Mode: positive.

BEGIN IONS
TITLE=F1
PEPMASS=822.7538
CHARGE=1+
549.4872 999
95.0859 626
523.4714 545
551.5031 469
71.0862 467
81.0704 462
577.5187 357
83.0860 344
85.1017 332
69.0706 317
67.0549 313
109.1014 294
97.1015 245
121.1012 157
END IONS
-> triacylglycerol; TG 48:1; C51H96O6; [M+NH4]+. Eluted at 1118 s.
Peak assignments: 577.5187 = C37H69O4+; 551.5031 = C35H67O4+; 549.4872 = C35H65O4+; 121.1012 = C9H13+; 109.1014 = C8H13+; 97.1015 = C7H13+; 95.0859 = C7H11+; 85.1017 = C6H13+; 83.0860 = C6H11+; 81.0704 = C6H9+; 71.0862 = C5H11+; 69.0706 = C5H9+; 67.0549 = C5H7+

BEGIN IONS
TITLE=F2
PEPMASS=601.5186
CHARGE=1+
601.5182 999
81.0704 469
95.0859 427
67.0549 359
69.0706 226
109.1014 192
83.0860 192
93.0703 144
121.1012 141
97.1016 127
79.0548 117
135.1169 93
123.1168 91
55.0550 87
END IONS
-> Likely formula C39H70O5 ([M+H-H2O]+, ion C39H69O4+). Class: Glycerolipids. Eluted at 1116 s.
Peak assignments: 601.5182 = precursor; 135.1169 = C10H15+; 123.1168 = C9H15+; 121.1012 = C9H13+; 109.1014 = C8H13+; 97.1016 = C7H13+; 95.0859 = C7H11+; 93.0703 = C7H9+; 83.0860 = C6H11+; 81.0704 = C6H9+; 79.0548 = C6H7+; 69.0706 = C5H9+; 67.0549 = C5H7+; 55.0550 = C4H7+

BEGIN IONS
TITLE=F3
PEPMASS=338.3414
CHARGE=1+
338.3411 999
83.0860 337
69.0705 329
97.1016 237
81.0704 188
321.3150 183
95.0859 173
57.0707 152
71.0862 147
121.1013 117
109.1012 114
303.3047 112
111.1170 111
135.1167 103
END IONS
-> Lipid FA 22:1 amide (C22H43NO, [M+H]+), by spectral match. Eluted at 1111 s.
Peak assignments: 338.3411 = precursor; 321.3150 = C22H41O+ loss of NH3; 303.3047 = C22H39+ loss of H2O + NH3; 135.1167 = C10H15+; 121.1013 = C9H13+; 111.1170 = C8H15+; 109.1012 = C8H13+; 97.1016 = C7H13+; 95.0859 = C7H11+; 83.0860 = C6H11+; 81.0704 = C6H9+; 71.0862 = C5H11+; 69.0705 = C5H9+; 57.0707 = C4H9+

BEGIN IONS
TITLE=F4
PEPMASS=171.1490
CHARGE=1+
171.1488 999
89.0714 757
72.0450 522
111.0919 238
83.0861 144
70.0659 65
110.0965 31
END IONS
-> Likely formula C9H18N2O ([M+H]+, ion C9H19N2O+). Eluted at 1125 s.
Peak assignments: 171.1488 = precursor; 111.0919 = C6H11N2+ loss of C3H8O; 110.0965 = C7H12N+ loss of C2H7NO; 89.0714 = C3H9N2O+ loss of C6H10; 83.0861 = C6H11+ loss of C3H8N2O; 72.0450 = C3H6NO+ loss of C6H13N; 70.0659 = C4H8N+
Candidates for C9H18N2O [M+H]+, with the chance of each: 28% 3-Cyclohexyl-1,1-dimethylurea, CN(C)C(=O)NC1CCCCC1; 72% something else

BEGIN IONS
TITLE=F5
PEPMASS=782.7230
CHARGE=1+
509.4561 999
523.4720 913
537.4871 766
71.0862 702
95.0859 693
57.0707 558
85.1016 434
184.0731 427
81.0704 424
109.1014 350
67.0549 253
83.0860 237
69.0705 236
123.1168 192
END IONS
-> Lipid: TG 45:0 (C48H92O6, [M+NH4]+). Eluted at 1108 s.
Peak assignments: 523.4720 = C33H63O4+; 509.4561 = C32H61O4+; 123.1168 = C9H15+; 109.1014 = C8H13+; 95.0859 = C7H11+; 85.1016 = C6H13+; 83.0860 = C6H11+; 81.0704 = C6H9+; 71.0862 = C5H11+; 69.0705 = C5H9+; 67.0549 = C5H7+; 57.0707 = C4H9+

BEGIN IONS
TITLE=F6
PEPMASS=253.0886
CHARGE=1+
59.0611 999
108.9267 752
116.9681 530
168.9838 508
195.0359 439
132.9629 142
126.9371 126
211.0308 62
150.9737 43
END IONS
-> Not annotated. Eluted at 1106 s.

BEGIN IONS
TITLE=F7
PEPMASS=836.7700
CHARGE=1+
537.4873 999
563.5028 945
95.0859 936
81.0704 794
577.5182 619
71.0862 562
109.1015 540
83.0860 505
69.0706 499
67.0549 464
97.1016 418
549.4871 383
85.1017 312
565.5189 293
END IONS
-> Lipid: TG 49:1 (C52H98O6, [M+NH4]+). Eluted at 1119 s.
Peak assignments: 565.5189 = C36H69O4+; 537.4873 = C34H65O4+; 109.1015 = C8H13+; 97.1016 = C7H13+; 95.0859 = C7H11+; 85.1017 = C6H13+; 83.0860 = C6H11+; 81.0704 = C6H9+; 71.0862 = C5H11+; 69.0706 = C5H9+; 67.0549 = C5H7+

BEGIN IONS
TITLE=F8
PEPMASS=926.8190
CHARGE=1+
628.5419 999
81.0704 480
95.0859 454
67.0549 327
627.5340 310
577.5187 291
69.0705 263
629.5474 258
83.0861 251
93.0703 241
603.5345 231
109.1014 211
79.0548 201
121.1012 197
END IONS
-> Ion formula C59H108NO6+; adduct and structure open. Class: Glycerolipids. Eluted at 1123 s.
Peak assignments: 628.5419 = C41H72O4+•; 603.5345 = C39H71O4+; 577.5187 = C37H69O4+; 121.1012 = C9H13+; 109.1014 = C8H13+; 95.0859 = C7H11+; 93.0703 = C7H9+; 83.0861 = C6H11+; 81.0704 = C6H9+; 79.0548 = C6H7+; 69.0705 = C5H9+; 67.0549 = C5H7+

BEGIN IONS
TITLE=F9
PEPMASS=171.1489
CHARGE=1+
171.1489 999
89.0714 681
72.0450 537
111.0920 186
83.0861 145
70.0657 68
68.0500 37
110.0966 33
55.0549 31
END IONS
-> Likely formula C9H18N2O ([M+H]+, ion C9H19N2O+). Eluted at 1104 s.
Peak assignments: 171.1489 = precursor; 111.0920 = C6H11N2+ loss of C3H8O; 110.0966 = C7H12N+ loss of C2H7NO; 89.0714 = C3H9N2O+ loss of C6H10; 83.0861 = C6H11+ loss of C3H8N2O; 72.0450 = C3H6NO+ loss of C6H13N; 70.0657 = C4H8N+; 68.0500 = C4H6N+; 55.0549 = C4H7+
Candidates for C9H18N2O [M+H]+, with the chance of each: 28% 3-Cyclohexyl-1,1-dimethylurea, CN(C)C(=O)NC1CCCCC1; 72% something else

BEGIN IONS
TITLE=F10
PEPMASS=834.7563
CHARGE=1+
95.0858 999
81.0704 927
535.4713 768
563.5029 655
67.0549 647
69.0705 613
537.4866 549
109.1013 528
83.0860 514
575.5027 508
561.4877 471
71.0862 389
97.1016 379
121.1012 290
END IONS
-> triacylglycerol; TG 49:2; C52H96O6; [M+NH4]+. Eluted at 1101 s.
Peak assignments: 563.5029 = C36H67O4+; 561.4877 = C36H65O4+; 121.1012 = C9H13+; 109.1013 = C8H13+; 97.1016 = C7H13+; 95.0858 = C7H11+; 83.0860 = C6H11+; 81.0704 = C6H9+; 71.0862 = C5H11+; 69.0705 = C5H9+; 67.0549 = C5H7+

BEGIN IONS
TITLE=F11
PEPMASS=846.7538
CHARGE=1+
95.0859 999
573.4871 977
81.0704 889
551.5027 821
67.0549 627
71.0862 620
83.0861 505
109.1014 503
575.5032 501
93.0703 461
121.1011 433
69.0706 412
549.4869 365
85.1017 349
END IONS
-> Level 3: TG 50:3 | C53H96O6 | [M+NH4]+. Eluted at 1104 s.
Peak assignments: 575.5032 = C37H67O4+; 121.1011 = C9H13+; 109.1014 = C8H13+; 95.0859 = C7H11+; 93.0703 = C7H9+; 85.1017 = C6H13+; 83.0861 = C6H11+; 81.0704 = C6H9+; 71.0862 = C5H11+; 69.0706 = C5H9+; 67.0549 = C5H7+

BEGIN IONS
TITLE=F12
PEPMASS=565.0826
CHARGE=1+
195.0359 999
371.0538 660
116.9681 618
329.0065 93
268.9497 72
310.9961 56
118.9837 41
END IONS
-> Unknown. Eluted at 1113 s.

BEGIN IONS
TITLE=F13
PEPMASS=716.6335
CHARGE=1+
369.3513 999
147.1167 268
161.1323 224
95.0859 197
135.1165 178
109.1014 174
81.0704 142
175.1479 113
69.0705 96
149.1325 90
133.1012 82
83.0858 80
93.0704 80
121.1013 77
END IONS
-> Fragments are those of a cholesteryl ester. Mass fits CE 22:5, C49H78O2, as [M+NH4]+. Double-bond position and branching are not determined. Eluted at 1131 s.
Peak assignments: 369.3513 = C27H45+; 175.1479 = C13H19+; 161.1323 = C12H17+; 149.1325 = C11H17+; 147.1167 = C11H15+; 135.1165 = C10H15+; 133.1012 = C10H13+; 121.1013 = C9H13+; 109.1014 = C8H13+; 95.0859 = C7H11+; 93.0704 = C7H9+; 83.0858 = C6H11+; 81.0704 = C6H9+; 69.0705 = C5H9+

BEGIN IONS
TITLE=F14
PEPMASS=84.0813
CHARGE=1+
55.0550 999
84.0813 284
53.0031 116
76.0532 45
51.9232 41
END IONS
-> Ion formula C5H10N+; adduct and structure open. Eluted at 1107 s.
Peak assignments: 84.0813 = precursor; 55.0550 = C4H7+ loss of CH3N

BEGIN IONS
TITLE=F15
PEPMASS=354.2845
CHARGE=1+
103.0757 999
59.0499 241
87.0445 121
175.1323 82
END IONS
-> Likely formula C17H36O6 ([M+NH4]+, ion C17H40NO6+). Class: Organooxygen compounds. Eluted at 1123 s.
Peak assignments: 175.1323 = C9H19O3+; 103.0757 = C5H11O2+; 87.0445 = C4H7O2+; 59.0499 = C3H7O+
Candidates for C17H36O6 [M+NH4]+, with the chance of each: 42% CCCCOCCOCCOCOCCOCCOCCCC; 58% something else

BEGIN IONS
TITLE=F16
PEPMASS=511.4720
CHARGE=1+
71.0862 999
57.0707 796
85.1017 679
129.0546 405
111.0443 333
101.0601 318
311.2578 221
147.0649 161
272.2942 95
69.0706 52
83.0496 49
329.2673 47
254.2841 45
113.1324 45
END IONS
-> Ion formula C32H63O4+; adduct and structure open. Class: Fatty Acyls. Eluted at 1121 s.
Peak assignments: 311.2578 = C19H35O3+; 147.0649 = C6H11O4+; 129.0546 = C6H9O3+; 113.1324 = C8H17+; 111.0443 = C6H7O2+; 101.0601 = C5H9O2+; 85.1017 = C6H13+; 83.0496 = C5H7O+; 71.0862 = C5H11+; 69.0706 = C5H9+; 57.0707 = C4H9+

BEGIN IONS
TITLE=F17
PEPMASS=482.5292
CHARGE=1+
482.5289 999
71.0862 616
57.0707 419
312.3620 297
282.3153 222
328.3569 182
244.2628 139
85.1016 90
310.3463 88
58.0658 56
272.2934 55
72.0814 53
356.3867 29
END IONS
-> Ion formula C32H68NO+; adduct and structure open. Eluted at 1118 s.
Peak assignments: 482.5289 = precursor; 282.3153 = C19H40N+; 85.1016 = C6H13+; 72.0814 = C4H10N+; 71.0862 = C5H11+; 58.0658 = C3H8N+; 57.0707 = C4H9+

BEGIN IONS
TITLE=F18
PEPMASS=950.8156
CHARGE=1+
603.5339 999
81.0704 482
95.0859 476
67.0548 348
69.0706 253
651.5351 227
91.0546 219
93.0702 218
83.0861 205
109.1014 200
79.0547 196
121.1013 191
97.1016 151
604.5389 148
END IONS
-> Level 3: TG 58:7 | C61H104O6 | [M+NH4]+. Only the total of carbons and double bonds is known. Eluted at 1118 s.
Peak assignments: 651.5351 = C43H71O4+; 121.1013 = C9H13+; 109.1014 = C8H13+; 97.1016 = C7H13+; 95.0859 = C7H11+; 93.0702 = C7H9+; 91.0546 = C7H7+; 83.0861 = C6H11+; 81.0704 = C6H9+; 79.0547 = C6H7+; 69.0706 = C5H9+; 67.0548 = C5H7+

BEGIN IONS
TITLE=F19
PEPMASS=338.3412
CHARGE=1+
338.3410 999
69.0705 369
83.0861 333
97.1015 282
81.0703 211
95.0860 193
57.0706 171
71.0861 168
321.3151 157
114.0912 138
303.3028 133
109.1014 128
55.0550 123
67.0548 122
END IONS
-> FA 22:1 amide, C22H43NO, [M+H]+ (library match). Eluted at 1101 s.
Peak assignments: 338.3410 = precursor; 321.3151 = C22H41O+ loss of NH3; 114.0912 = C6H12NO+; 109.1014 = C8H13+; 97.1015 = C7H13+; 95.0860 = C7H11+; 83.0861 = C6H11+; 81.0703 = C6H9+; 71.0861 = C5H11+; 69.0705 = C5H9+; 67.0548 = C5H7+; 57.0706 = C4H9+; 55.0550 = C4H7+

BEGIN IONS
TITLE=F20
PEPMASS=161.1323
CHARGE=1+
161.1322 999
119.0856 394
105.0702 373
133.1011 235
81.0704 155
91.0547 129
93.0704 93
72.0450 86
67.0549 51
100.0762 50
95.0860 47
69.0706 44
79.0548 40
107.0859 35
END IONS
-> Ion formula C12H17+; adduct and structure open. Possibly formed in the source. Eluted at 1131 s.
Peak assignments: 161.1322 = precursor; 133.1011 = C10H13+ loss of C2H4; 119.0856 = C9H11+ loss of C3H6; 107.0859 = C8H11+ loss of C4H6; 105.0702 = C8H9+ loss of C4H8; 95.0860 = C7H11+ loss of C5H6; 93.0704 = C7H9+ loss of C5H8; 91.0547 = C7H7+ loss of C5H10; 81.0704 = C6H9+ loss of C6H8; 79.0548 = C6H7+ loss of C6H10; 69.0706 = C5H9+ loss of C7H8; 67.0549 = C5H7+ loss of C7H10

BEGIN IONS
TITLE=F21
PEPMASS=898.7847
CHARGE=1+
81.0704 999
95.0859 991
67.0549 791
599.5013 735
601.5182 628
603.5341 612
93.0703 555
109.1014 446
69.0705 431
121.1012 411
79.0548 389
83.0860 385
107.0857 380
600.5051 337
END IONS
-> Level 3: TG 54:5 | C57H100O6 | [M+NH4]+. Eluted at 1105 s.
Peak assignments: 121.1012 = C9H13+; 109.1014 = C8H13+; 107.0857 = C8H11+; 95.0859 = C7H11+; 93.0703 = C7H9+; 83.0860 = C6H11+; 81.0704 = C6H9+; 79.0548 = C6H7+; 69.0705 = C5H9+; 67.0549 = C5H7+

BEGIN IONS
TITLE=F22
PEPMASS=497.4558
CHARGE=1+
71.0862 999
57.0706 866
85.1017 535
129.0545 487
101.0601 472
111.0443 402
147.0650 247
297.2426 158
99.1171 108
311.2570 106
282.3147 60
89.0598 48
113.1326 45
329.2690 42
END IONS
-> Ion formula C31H61O4+; adduct and structure open. Class: Fatty Acyls. Eluted at 1103 s.
Peak assignments: 329.2690 = C19H37O4+; 297.2426 = C18H33O3+; 147.0650 = C6H11O4+; 129.0545 = C6H9O3+; 113.1326 = C8H17+; 111.0443 = C6H7O2+; 101.0601 = C5H9O2+; 99.1171 = C7H15+; 85.1017 = C6H13+; 71.0862 = C5H11+; 57.0706 = C4H9+

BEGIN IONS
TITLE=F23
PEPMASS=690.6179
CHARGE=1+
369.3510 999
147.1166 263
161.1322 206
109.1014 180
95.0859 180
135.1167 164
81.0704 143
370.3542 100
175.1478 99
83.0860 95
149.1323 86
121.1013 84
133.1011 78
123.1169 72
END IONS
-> cholesteryl ester; CE 20:4; C47H76O2; [M+NH4]+. Eluted at 1131 s.
Peak assignments: 175.1478 = C13H19+; 161.1322 = C12H17+; 149.1323 = C11H17+; 147.1166 = C11H15+; 135.1167 = C10H15+; 133.1011 = C10H13+; 123.1169 = C9H15+; 121.1013 = C9H13+; 109.1014 = C8H13+; 95.0859 = C7H11+; 83.0860 = C6H11+; 81.0704 = C6H9+

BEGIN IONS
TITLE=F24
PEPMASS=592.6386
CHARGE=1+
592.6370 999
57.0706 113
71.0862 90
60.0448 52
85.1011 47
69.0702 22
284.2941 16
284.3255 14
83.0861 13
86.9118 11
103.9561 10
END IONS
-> Ion formula C40H82NO+; adduct and structure open. Eluted at 1114 s.
Peak assignments: 592.6370 = precursor; 85.1011 = C6H13+; 83.0861 = C6H11+; 71.0862 = C5H11+; 69.0702 = C5H9+; 60.0448 = C2H6NO+; 57.0706 = C4H9+

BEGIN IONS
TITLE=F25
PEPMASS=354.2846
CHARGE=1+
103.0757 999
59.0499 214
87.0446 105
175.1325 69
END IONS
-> Likely formula C17H36O6 ([M+NH4]+, ion C17H40NO6+). Class: Organooxygen compounds. Eluted at 1104 s.
Peak assignments: 175.1325 = C9H19O3+; 103.0757 = C5H11O2+; 87.0446 = C4H7O2+; 59.0499 = C3H7O+
Candidates for C17H36O6 [M+NH4]+, with the chance of each: 42% CCCCOCCOCCOCOCCOCCOCCCC; 58% something else

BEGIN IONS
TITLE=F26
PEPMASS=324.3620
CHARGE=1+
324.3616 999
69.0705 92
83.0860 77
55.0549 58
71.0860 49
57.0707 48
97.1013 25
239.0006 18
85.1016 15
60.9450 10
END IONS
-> Ion formula C22H46N+; adduct and structure open. Eluted at 1130 s.
Peak assignments: 324.3616 = precursor; 97.1013 = C7H13+; 85.1016 = C6H13+; 83.0860 = C6H11+; 71.0860 = C5H11+; 69.0705 = C5H9+; 57.0707 = C4H9+; 55.0549 = C4H7+

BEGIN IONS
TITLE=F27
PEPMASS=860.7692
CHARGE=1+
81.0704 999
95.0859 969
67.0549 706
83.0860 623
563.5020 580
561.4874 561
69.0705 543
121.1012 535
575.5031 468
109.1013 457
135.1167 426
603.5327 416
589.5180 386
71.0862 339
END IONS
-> [M+NH4]+ of TG 51:3, C54H98O6 (rule-based lipid annotation). Eluted at 1113 s.
Peak assignments: 575.5031 = C37H67O4+; 561.4874 = C36H65O4+; 135.1167 = C10H15+; 121.1012 = C9H13+; 109.1013 = C8H13+; 95.0859 = C7H11+; 83.0860 = C6H11+; 81.0704 = C6H9+; 71.0862 = C5H11+; 69.0705 = C5H9+; 67.0549 = C5H7+

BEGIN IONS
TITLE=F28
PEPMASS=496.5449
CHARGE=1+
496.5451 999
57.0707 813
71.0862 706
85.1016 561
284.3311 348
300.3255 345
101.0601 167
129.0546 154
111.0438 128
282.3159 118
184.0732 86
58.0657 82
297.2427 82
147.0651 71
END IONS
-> Ion formula C33H70NO+; adduct and structure open. Eluted at 1120 s.
Peak assignments: 496.5451 = precursor; 284.3311 = C19H42N+; 282.3159 = C19H40N+; 85.1016 = C6H13+; 71.0862 = C5H11+; 58.0657 = C3H8N+; 57.0707 = C4H9+

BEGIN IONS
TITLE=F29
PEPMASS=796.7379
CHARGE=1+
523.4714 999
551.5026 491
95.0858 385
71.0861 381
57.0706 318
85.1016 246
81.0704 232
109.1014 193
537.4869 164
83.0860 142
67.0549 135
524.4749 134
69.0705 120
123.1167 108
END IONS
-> triacylglycerol; TG 46:0; C49H94O6; [M+NH4]+. Eluted at 1118 s.
Peak assignments: 123.1167 = C9H15+; 109.1014 = C8H13+; 95.0858 = C7H11+; 85.1016 = C6H13+; 83.0860 = C6H11+; 81.0704 = C6H9+; 71.0861 = C5H11+; 69.0705 = C5H9+; 67.0549 = C5H7+; 57.0706 = C4H9+

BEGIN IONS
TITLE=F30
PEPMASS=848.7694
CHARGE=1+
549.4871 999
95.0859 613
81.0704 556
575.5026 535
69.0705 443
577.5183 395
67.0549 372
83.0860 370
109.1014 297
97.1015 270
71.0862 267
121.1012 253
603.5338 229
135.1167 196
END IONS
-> Lipid: TG 50:2 (C53H98O6, [M+NH4]+). Eluted at 1113 s.
Peak assignments: 135.1167 = C10H15+; 121.1012 = C9H13+; 109.1014 = C8H13+; 97.1015 = C7H13+; 95.0859 = C7H11+; 83.0860 = C6H11+; 81.0704 = C6H9+; 71.0862 = C5H11+; 69.0705 = C5H9+; 67.0549 = C5H7+

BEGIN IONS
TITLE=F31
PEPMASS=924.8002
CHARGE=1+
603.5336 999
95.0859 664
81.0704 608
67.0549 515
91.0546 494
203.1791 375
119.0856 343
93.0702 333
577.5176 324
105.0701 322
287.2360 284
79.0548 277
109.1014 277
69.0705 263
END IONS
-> [M+NH4]+ of TG 56:6, C59H102O6 (rule-based lipid annotation). Eluted at 1114 s.
Peak assignments: 203.1791 = C15H23+; 119.0856 = C9H11+; 109.1014 = C8H13+; 105.0701 = C8H9+; 95.0859 = C7H11+; 93.0702 = C7H9+; 91.0546 = C7H7+; 81.0704 = C6H9+; 79.0548 = C6H7+; 69.0705 = C5H9+; 67.0549 = C5H7+

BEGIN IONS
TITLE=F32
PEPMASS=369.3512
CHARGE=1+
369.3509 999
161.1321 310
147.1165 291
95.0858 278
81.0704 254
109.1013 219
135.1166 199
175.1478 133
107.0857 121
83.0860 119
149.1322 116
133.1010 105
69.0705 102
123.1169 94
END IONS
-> Ion formula C27H45+; adduct and structure open. Class: Steroids and steroid derivatives. Possibly formed in the source. Eluted at 1126 s.
Peak assignments: 369.3509 = precursor; 175.1478 = C13H19+; 161.1321 = C12H17+; 149.1322 = C11H17+; 147.1165 = C11H15+; 135.1166 = C10H15+; 133.1010 = C10H13+; 123.1169 = C9H15+; 109.1013 = C8H13+; 107.0857 = C8H11+; 95.0858 = C7H11+; 83.0860 = C6H11+; 81.0704 = C6H9+; 69.0705 = C5H9+

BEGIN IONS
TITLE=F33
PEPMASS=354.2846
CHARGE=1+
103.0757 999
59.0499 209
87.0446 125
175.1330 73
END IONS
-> Likely formula C17H36O6 ([M+NH4]+, ion C17H40NO6+). Class: Organooxygen compounds. Eluted at 1113 s.
Peak assignments: 175.1330 = C9H19O3+; 103.0757 = C5H11O2+; 87.0446 = C4H7O2+; 59.0499 = C3H7O+
Candidates for C17H36O6 [M+NH4]+, with the chance of each: 42% CCCCOCCOCCOCOCCOCCOCCCC; 58% something else

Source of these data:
Source: Homo sapiens
Acquired on: Q-Exactive MS
Study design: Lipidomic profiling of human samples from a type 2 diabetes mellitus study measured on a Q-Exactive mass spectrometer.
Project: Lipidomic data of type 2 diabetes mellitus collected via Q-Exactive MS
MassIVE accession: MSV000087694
